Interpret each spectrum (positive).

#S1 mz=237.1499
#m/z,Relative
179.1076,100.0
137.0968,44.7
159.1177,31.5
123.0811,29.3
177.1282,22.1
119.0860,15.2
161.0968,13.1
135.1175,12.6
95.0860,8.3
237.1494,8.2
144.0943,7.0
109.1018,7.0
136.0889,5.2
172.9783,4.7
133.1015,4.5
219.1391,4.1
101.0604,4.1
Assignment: Composition C14H21O3+; not identified further. Eluted at 347 s.
Assigned peaks: m/z 95.0860 C7H11+; m/z 101.0604 C5H9O2+; m/z 109.1018 C8H13+; m/z 119.0860 C9H11+; m/z 123.0811 C8H11O+; m/z 133.1015 C10H13+; m/z 135.1175 C10H15+; m/z 137.0968 C9H13O+; m/z 159.1177 C12H15+ loss of C2H6O3; m/z 161.0968 C11H13O+ loss of C3H8O2; m/z 177.1282 C12H17O+ loss of C2H4O2; m/z 179.1076 C11H15O2+ loss of C3H6O; m/z 219.1391 C14H19O2+ loss of H2O; m/z 237.1494 precursor

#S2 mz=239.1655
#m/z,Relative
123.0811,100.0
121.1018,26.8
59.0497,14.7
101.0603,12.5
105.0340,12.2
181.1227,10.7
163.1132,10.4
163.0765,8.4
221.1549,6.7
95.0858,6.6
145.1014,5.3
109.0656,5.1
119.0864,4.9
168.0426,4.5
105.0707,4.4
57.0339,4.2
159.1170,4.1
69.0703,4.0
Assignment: Composition C14H23O3+; not identified further. Eluted at 352 s.
Assigned peaks: m/z 57.0339 C3H5O+; m/z 59.0497 C3H7O+; m/z 69.0703 C5H9+; m/z 95.0858 C7H11+; m/z 101.0603 C5H9O2+; m/z 105.0340 C7H5O+; m/z 105.0707 C8H9+; m/z 109.0656 C7H9O+; m/z 119.0864 C9H11+; m/z 121.1018 C9H13+; m/z 123.0811 C8H11O+; m/z 145.1014 C11H13+ loss of C3H10O3; m/z 159.1170 C12H15+ loss of C2H8O3; m/z 163.1132 C11H15O+ loss of C3H8O2; m/z 181.1227 C11H17O2+ loss of C3H6O; m/z 221.1549 C14H21O2+ loss of H2O

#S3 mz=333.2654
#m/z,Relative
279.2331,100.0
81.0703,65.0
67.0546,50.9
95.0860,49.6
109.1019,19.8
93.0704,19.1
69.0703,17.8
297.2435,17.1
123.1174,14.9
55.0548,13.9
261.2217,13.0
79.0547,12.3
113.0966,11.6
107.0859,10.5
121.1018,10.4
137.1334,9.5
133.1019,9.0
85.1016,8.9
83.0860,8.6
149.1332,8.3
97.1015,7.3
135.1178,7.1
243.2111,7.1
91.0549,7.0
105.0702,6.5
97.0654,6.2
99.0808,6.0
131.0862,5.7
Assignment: Level 3: related to the [M+H]+ ion of 13,14-dihydro Prostaglandin F1-alpha, CCCCCC(O)CCC1C(O)CC(O)C1CCCCCCC(=O)O, with -C2H2 (-26.0157 Da). So [M+H]+ of C18H36O5. Likely change: C2H2 fewer. Treat the relationship as a lead only. Eluted at 354 s.
Assigned peaks: m/z 55.0548 C4H7+; m/z 67.0546 C5H7+; m/z 69.0703 C5H9+; m/z 79.0547 C6H7+; m/z 81.0703 C6H9+; m/z 83.0860 C6H11+; m/z 91.0549 C7H7+; m/z 93.0704 C7H9+; m/z 95.0860 C7H11+; m/z 97.1015 C7H13+; m/z 99.0808 C6H11O+; m/z 105.0702 C8H9+; m/z 107.0859 C8H11+; m/z 109.1019 C8H13+; m/z 121.1018 C9H13+; m/z 123.1174 C9H15+; m/z 131.0862 C10H11+; m/z 133.1019 C10H13+; m/z 135.1178 C10H15+; m/z 137.1334 C10H17+; m/z 149.1332 C11H17+; m/z 243.2111 C18H27+ loss of H10O5; m/z 261.2217 C18H29O+ loss of H8O4; m/z 279.2331 C18H31O2+ loss of 3 H2O; m/z 297.2435 C18H33O3+ loss of 2 H2O

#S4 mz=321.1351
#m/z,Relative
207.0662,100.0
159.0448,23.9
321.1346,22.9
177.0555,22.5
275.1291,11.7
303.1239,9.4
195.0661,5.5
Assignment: [M+H]+, C17H20O6, C1(=O)OCc2c(C)c(OC)c(CC=C(C)CCC(=O)O)c(O)c21, mycophenolic acid [level 2]. (Isocoumarans). Eluted at 355 s.
Assigned peaks: m/z 159.0448 C10H7O2+; m/z 177.0555 C10H9O3+; m/z 195.0661 C10H11O4+; m/z 207.0662 C11H11O4+; m/z 275.1291 C16H19O4+ loss of CH2O2; m/z 303.1239 C17H19O5+ loss of H2O; m/z 321.1346 precursor

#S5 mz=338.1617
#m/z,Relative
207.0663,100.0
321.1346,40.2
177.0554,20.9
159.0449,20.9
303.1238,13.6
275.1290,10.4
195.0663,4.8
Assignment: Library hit: mycophenolic acid; C17H20O6; [M+NH4]+; COc1c(C)c2c(c(O)c1CC=C(C)CCC(=O)O)C(=O)OC2. Compound class: Organoheterocyclic compounds / Isocoumarans. Eluted at 355 s.
Assigned peaks: m/z 159.0449 C10H7O2+; m/z 177.0554 C10H9O3+; m/z 195.0663 C10H11O4+; m/z 207.0663 C11H11O4+; m/z 275.1290 C16H19O4+ loss of CH5NO2; m/z 303.1238 C17H19O5+ loss of H2O + NH3; m/z 321.1346 C17H21O6+ loss of NH3

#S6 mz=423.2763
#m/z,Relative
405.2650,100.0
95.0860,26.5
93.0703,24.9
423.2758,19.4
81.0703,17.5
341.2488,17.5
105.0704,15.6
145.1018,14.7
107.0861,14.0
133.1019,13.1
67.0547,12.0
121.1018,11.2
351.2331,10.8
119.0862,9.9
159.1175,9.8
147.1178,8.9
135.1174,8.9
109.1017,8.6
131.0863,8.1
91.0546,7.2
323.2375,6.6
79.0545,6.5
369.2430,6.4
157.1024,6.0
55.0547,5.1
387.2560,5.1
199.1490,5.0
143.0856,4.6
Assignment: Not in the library, but it fragments like a known compound (CC(CCC(=O)O)C1CCC2C3CC(=O)C4CC(O)CCC4(C)C3CCC12C) offset by +31.9898 = +O2. That gives C24H38O6 ([M+H]+). The link is tentative. Eluted at 360 s.
Assigned peaks: m/z 79.0545 C6H7+; m/z 81.0703 C6H9+; m/z 91.0546 C7H7+; m/z 93.0703 C7H9+; m/z 95.0860 C7H11+; m/z 105.0704 C8H9+; m/z 107.0861 C8H11+; m/z 109.1017 C8H13+; m/z 119.0862 C9H11+; m/z 121.1018 C9H13+; m/z 133.1019 C10H13+; m/z 135.1174 C10H15+; m/z 145.1018 C11H13+; m/z 147.1178 C11H15+; m/z 157.1024 C12H13+; m/z 159.1175 C12H15+; m/z 199.1490 C15H19+; m/z 369.2430 C24H33O3+ loss of 3 H2O; m/z 387.2560 C24H35O4+ loss of 2 H2O; m/z 405.2650 C24H37O5+ loss of H2O; m/z 423.2758 precursor

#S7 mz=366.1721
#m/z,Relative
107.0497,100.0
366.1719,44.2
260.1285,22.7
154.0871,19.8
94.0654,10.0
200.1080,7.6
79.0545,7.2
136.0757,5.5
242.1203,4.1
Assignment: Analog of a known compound (Cc1c(O)ccc2c1OCC(c1ccc(O)cc1)C2c1ccc(O)cc1); mass difference +17.0265, +H3N. That gives C22H24NO4+. The scaffold is a hypothesis. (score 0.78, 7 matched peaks). Eluted at 360 s.
Assigned peaks: m/z 79.0545 C6H7+; m/z 94.0654 C6H8N+; m/z 107.0497 C7H7O+; m/z 136.0757 C8H10NO+; m/z 154.0871 C8H12NO2+; m/z 242.1203 C15H16NO2+; m/z 260.1285 C15H18NO3+; m/z 366.1719 precursor

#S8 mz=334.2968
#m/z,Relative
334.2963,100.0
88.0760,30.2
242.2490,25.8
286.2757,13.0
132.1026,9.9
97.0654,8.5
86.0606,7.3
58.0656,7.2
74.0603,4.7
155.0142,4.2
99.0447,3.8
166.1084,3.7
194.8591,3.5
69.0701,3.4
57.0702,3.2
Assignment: Composition C18H40NO4+; not identified further. Class: Organonitrogen compounds. Eluted at 364 s.
Assigned peaks: m/z 57.0702 C4H9+; m/z 58.0656 C3H8N+; m/z 69.0701 C5H9+; m/z 74.0603 C3H8NO+; m/z 86.0606 C4H8NO+; m/z 88.0760 C4H10NO+; m/z 97.0654 C6H9O+; m/z 99.0447 C5H7O2+; m/z 132.1026 C6H14NO2+; m/z 166.1084 C6H16NO4+; m/z 242.2490 C15H32NO+ loss of C3H8O3; m/z 286.2757 C17H36NO2+ loss of CH4O2; m/z 334.2963 precursor

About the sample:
Source: Mus musculus
Acquired on: Q Exactive
Project: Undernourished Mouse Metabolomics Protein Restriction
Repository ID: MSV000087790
